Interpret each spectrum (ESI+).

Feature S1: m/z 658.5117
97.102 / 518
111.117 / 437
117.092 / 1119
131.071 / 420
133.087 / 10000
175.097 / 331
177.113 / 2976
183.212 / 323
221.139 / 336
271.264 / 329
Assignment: Assigned ions: 177.113 C8H17O4+, 133.087 C6H13O3+, 117.092 C6H13O2+. C33H72NO11+; most likely C33H68O11 as [M+NH4]+. No structure assigned. Class: Organooxygen compounds. Eluted at 7.8 min.
Structure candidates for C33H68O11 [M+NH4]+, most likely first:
CC(C)CCCCCCCCCCOCCOCCOCCOCCOCCOCCOCCOCCOCCOCCO (24%)
C13-Alcohol-10-ethoxylate, CCCCCCCCCCCCCOCCOCCOCCOCCOCCOCCOCCOCCOCCOCCO (20%)
something else (56%)

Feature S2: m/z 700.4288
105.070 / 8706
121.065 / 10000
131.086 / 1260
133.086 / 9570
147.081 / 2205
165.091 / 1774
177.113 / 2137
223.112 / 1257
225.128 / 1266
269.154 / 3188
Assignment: C36H62NO12+; most likely C36H58O12 as [M+NH4]+. No structure assigned. Eluted at 3.9 min.

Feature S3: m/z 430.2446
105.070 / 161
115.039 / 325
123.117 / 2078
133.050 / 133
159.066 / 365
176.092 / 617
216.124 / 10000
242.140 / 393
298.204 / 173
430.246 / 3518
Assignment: Ion formula C21H36NO8+; adduct and structure open. Eluted at 4.0 min.

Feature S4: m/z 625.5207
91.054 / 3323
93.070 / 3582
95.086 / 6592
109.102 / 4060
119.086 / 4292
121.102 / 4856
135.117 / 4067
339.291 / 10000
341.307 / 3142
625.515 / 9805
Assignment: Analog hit: DG 36:6 | [M+H-H2O]+ | delta +30.0470 | +C2H6. Ion formula C41H69O4+. The link is tentative. Eluted at 15.9 min.

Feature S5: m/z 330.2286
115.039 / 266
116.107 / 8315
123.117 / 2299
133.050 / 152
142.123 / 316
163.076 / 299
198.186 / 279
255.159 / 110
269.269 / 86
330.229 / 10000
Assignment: Fragment formulas: 123.117 C9H15+, 116.107 C6H14NO+. C17H32NO5+; most likely C17H31NO5 as [M+H]+. No structure assigned. Class: Fatty Acyls. Eluted at 4.3 min.
Structure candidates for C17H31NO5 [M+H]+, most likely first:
COCCN1C(C)(C)CC(OC(=O)CCCC(=O)O)CC1(C)C (in silico) (9%)
COCCN1C(C)(C)CC(OC(=O)CCC(=O)OC)CC1(C)C (in silico) (6%)
something else (85%)

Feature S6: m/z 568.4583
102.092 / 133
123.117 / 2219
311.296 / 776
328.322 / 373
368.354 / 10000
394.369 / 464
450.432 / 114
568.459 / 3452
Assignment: Peaks explained: 368.354 C23H46NO2+, 123.117 C9H15+. Tentative composition C33H62NO6+. Eluted at 13.9 min.

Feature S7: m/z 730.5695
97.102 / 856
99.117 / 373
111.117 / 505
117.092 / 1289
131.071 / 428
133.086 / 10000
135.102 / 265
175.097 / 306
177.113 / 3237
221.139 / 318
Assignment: C37H80NO12+; most likely C37H76O12 as [M+NH4]+. No structure assigned. Eluted at 9.2 min.
Structure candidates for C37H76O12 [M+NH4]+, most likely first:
CCCCCCCCCCCCCCCOCCOCCOCCOCCOCCOCCOCCOCCOCCOCCOCCO (51%)
something else (49%)

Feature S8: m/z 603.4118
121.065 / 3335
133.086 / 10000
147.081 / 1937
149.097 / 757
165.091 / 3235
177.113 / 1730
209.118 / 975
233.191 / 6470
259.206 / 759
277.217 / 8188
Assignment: Level 3: related to the [M+H]+ ion of Nonoxynol-9, CCCCCCCCCc1ccc(OCCOCCOCCOCCOCCOCCOCCOCCOCCO)cc1, with -CH2 (-14.0157 Da). Ion C32H59O10+, neutral C32H58O10. Probably one CH2 fewer (demethylated form or lower homolog); the site is not known. Treat the relationship as a lead only. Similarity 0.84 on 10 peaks. Eluted at 5.8 min.

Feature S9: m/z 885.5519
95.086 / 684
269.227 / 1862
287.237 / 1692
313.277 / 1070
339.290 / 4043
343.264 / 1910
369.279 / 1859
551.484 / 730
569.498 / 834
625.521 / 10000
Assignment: C47H82O13P+; most likely C47H81O13P as [M+H]+. No structure assigned. Eluted at 15.3 min.

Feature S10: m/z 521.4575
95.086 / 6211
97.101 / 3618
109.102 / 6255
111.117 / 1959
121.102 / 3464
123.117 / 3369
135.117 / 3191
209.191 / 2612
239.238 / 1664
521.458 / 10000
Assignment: Ion formula C33H61O4+; adduct and structure open. Class: Glycerolipids. Eluted at 12.9 min.

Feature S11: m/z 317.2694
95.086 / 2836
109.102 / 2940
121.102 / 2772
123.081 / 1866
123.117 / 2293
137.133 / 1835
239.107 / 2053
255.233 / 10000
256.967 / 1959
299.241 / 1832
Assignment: Fragments: 255.233 C16H31O2+, 123.117 C9H15+, 123.081 C8H11O+, 121.102 C9H13+, 109.102 C8H13+, 95.086 C7H11+. Ion formula C18H37O4+; adduct and structure open. Eluted at 8.7 min.
Structure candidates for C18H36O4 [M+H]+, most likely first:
2-(2-hydroxyethoxy)ethyl tetradecanoate, CCCCCCCCCCCCCC(=O)OCCOCCO (18%)
9,10-Dihydroxystearic acid, CCCCCCCCC(O)C(O)CCCCCCCC(=O)O (7%)
something else (75%)

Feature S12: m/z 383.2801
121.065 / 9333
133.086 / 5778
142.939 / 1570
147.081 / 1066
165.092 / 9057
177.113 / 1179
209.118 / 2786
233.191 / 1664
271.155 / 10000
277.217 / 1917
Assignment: Ion formula C22H39O5+; adduct and structure open. Class: Benzene and substituted derivatives. Eluted at 6.3 min.

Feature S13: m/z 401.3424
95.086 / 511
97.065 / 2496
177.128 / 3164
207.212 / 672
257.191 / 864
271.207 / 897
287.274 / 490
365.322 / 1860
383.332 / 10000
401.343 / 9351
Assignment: Fragment formulas: 383.332 C27H43O+, 177.128 C12H17O+, 97.065 C6H9O+. Level 3: C27H44O2 | [M+H]+ | 7-alpha-hydroxy-4-cholesten-3-one or isomer | CC(C)CCCC(C)C1CCC2C3C(O)CC4=CC(=O)CCC4(C)C3CCC12C The isomer 7alpha-Hydroxy-4-cholesten-3-one (CC(C)CCCC(C)C1CCC2C3C(O)C=C4CC(=O)CCC4(C)C3CCC12C) fits about as well. Eluted at 11.7 min.

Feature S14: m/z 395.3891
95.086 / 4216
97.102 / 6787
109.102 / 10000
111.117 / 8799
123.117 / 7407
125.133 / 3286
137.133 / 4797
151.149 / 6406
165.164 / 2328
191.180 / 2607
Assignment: C26H51O2+; most likely C26H50O2 as [M+H]+. No structure assigned. Eluted at 10.6 min.

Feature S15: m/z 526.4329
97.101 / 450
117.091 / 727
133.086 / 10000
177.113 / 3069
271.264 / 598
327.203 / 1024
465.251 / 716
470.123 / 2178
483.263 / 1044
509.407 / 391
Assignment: C27H60NO8+; most likely C27H56O8 as [M+NH4]+. No structure assigned. Eluted at 8.1 min.
Structure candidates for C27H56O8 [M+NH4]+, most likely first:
CCCCCCCCCCCCCOCCOCCOCCOCCOCCOCCOCCO (23%)
CC(C)CCCCCCCCCCOCCOCCOCCOCCOCCOCCOCCO (15%)
something else (62%)

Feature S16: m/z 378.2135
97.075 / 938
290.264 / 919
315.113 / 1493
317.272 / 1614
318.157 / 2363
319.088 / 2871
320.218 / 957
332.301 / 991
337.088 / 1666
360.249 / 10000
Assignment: Not annotated. Eluted at 4.1 min.

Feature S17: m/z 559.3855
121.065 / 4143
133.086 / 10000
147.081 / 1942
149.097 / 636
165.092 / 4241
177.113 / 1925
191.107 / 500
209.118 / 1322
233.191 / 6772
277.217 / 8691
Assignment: Main product ions: 277.217 C18H29O2+, 233.191 C16H25O+, 165.092 C10H13O2+, 133.086 C6H13O3+. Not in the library, but it fragments like Nonoxynol-9 (CCCCCCCCCc1ccc(OCCOCCOCCOCCOCCOCCOCCOCCOCCO)cc1) offset by -58.0419 = -C3H6O. So [M+H]+ of C30H54O9. Treat the relationship as a lead only. Eluted at 5.9 min.

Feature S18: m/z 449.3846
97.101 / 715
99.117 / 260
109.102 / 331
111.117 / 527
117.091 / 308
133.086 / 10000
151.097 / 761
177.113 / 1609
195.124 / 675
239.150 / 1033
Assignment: Fragment formulas: 239.150 C10H23O6+, 195.124 C8H19O5+, 151.097 C6H15O4+, 97.101 C7H13+. C25H53O6+; most likely C25H52O6 as [M+H]+. No structure assigned. Class: Organooxygen compounds. Eluted at 10.2 min.
Structure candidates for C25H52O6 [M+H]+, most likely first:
CCCCCCCCCCCCCCCOCCOCCOCCOCCOCCO (47%)
CC(C)CCCC(C)CCCC(C)CCOCCOCCOCCOCCOCCO (8%)
something else (45%)

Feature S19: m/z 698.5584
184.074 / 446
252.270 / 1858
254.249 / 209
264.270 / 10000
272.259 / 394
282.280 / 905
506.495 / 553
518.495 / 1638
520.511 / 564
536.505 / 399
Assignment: Head-group and chain ions give hexosylceramide: HexCer 18:1;O2/16:1, C40H75NO8, [M+H]+. Double-bond positions are not determined. Eluted at 14.0 min.

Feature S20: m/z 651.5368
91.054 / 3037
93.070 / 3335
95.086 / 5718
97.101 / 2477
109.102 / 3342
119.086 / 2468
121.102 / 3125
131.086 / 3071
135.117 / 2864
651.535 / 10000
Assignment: C43H71O4+; most likely C43H72O5 as [M+H-H2O]+. No structure assigned. Class: Glycerolipids. Eluted at 15.6 min.

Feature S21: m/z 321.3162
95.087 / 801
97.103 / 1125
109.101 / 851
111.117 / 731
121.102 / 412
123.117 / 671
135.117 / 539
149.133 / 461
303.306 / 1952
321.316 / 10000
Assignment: Ion formula C22H41O+; adduct and structure open. Class: Fatty Acyls. Eluted at 14.3 min.

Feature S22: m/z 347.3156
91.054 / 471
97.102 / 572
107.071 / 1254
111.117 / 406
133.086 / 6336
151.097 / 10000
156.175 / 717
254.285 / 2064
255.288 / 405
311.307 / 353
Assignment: C20H43O4+; most likely C20H42O4 as [M+H]+. No structure assigned. Class: Organooxygen compounds. Eluted at 6.6 min.
Structure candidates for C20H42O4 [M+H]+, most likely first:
2-[2-(2-tetradecoxyethoxy)ethoxy]ethanol, CCCCCCCCCCCCCCOCCOCCOCCO (48%)
something else (52%)

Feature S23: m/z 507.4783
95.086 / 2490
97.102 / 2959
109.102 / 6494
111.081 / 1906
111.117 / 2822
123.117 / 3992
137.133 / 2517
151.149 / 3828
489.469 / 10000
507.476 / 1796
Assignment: Assigned ions: 489.469 C33H61O2+, 151.149 C11H19+, 123.117 C9H15+, 111.117 C8H15+, 109.102 C8H13+, 97.102 C7H13+. Ion formula C33H63O3+; adduct and structure open. Eluted at 13.2 min.

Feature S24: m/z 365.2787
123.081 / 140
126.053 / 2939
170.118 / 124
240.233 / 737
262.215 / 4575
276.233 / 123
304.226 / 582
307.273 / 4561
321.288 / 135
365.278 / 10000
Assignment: Fragments: 307.273 C17H36N2NaO+, 262.215 C15H29NNaO+, 240.233 C15H30NO+, 126.053 C4H9NNaO2+. Lauramidopropyl betaine, CCCCCCCCCCCC(=O)NCCC[N+](C)(C)CC(=O)[O-] or a close isomer (C19H38N2O3, [M+Na]+). Class: Carboxylic acids and derivatives. Eluted at 4.8 min.
Structure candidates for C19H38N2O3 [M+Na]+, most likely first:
Lauramidopropyl betaine, CCCCCCCCCCCC(=O)NCCC[N+](C)(C)CC(=O)[O-] (93%)
something else (7%)

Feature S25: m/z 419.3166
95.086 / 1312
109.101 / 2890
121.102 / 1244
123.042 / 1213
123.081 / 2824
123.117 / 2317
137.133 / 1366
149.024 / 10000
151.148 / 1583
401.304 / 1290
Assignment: Tentative composition C26H43O4+. Eluted at 14.2 min.

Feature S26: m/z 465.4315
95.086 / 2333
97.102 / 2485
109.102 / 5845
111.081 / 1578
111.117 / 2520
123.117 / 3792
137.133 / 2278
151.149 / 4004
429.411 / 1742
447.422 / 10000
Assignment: Ion formula C30H57O3+; adduct and structure open. Eluted at 11.1 min.

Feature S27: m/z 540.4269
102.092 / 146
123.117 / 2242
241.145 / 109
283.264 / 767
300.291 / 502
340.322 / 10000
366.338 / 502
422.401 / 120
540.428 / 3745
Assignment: Fragments: 340.322 C21H42NO2+, 283.264 C18H35O2+, 123.117 C9H15+. Ion formula C31H58NO6+; adduct and structure open. Eluted at 11.6 min.

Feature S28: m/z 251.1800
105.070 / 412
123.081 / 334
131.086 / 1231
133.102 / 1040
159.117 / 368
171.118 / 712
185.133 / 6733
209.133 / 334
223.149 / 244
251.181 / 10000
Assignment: Ion formula C19H23+; adduct and structure open. Eluted at 6.8 min.

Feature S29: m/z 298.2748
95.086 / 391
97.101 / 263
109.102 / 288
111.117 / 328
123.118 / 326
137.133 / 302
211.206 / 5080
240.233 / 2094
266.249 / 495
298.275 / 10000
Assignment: Assigned ions: 266.249 C17H32NO+, 240.233 C15H30NO+, 211.206 C14H27O+, 95.086 C7H11+. Ion formula C18H36NO2+; adduct and structure open. Eluted at 8.2 min.

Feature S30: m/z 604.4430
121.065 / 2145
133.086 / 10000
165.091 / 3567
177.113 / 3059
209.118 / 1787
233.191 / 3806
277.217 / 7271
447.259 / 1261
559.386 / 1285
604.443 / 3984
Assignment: Peaks explained: 559.386 C30H55O9+, 277.217 C18H29O2+, 233.191 C16H25O+, 209.118 C12H17O3+, 165.091 C10H13O2+, 121.065 C8H9O+. C32H62NO9+; most likely C32H58O9 as [M+NH4]+. No structure assigned. Class: Benzene and substituted derivatives. Eluted at 6.0 min.
Structure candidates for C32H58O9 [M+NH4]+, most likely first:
CCOCCOCCOCCOCCOCCOCCOCCOCCOc1ccc(C(C)(C)CC(C)(C)C)cc1 (in silico) (18%)
something else (82%)

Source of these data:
Sample origin: Homo sapiens
Acquired on: LTQ Orbitrap Velos
Sample: treatment: mock infection; material: cells; time: 24 h; strain: HEK293T-ACE2
Project: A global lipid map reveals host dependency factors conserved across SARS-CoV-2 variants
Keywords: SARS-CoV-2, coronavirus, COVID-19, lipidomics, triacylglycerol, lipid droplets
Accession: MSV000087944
